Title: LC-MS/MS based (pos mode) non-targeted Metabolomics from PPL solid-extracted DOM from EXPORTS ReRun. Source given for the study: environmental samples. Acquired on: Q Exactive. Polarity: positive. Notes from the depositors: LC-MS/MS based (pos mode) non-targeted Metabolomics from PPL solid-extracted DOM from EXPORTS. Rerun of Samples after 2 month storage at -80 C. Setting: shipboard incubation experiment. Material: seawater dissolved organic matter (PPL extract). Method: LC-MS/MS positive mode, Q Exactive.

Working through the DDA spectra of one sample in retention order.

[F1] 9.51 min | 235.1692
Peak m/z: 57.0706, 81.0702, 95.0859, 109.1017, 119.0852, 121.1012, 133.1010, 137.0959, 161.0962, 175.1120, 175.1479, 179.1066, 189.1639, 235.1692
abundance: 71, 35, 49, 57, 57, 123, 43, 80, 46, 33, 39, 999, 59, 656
label: C4H9+, -, C7H11+, C8H13+, C9H11+, C9H13+, C10H13+, C9H13O+ (loss of C6H10O), C11H13O+ (loss of C4H10O), -, -, C11H15O2+ (loss of C4H8), C14H21+ (loss of CH2O2), precursor
Call: Ion formula C15H23O2+; adduct and structure open.

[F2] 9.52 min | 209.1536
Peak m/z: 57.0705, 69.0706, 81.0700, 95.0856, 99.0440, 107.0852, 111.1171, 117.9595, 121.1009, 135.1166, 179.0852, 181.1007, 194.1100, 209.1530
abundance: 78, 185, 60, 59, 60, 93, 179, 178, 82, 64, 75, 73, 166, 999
label: C4H9+, C5H9+, C6H9+, C7H11+, C5H7O2+, C8H11+, C8H15+ (loss of C5H6O2), -, C9H13+ (loss of C4H8O2), C10H15+ (loss of C3H6O2), -, -, -, precursor
Call: Ion formula C13H21O2+; adduct and structure open.

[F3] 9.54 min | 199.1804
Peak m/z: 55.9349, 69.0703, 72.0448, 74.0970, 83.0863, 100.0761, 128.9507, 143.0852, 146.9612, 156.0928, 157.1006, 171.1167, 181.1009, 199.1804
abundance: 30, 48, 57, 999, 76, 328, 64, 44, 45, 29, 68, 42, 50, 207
label: -, C5H9+, C3H6NO+, C4H12N+, C6H11+, C5H10NO+ (loss of C6H13N), -, -, -, -, -, -, -, precursor
Call: C11H23N2O+; most likely C11H22N2O as [M+H]+. No structure assigned. Likely class: Organic carbonic acids and derivatives.
Ranked candidates for C11H22N2O [M+H]+: 20% 3-cyclohexyl-1,1-diethylurea, CCN(CC)C(=O)NC1CCCCC1; 80% not listed
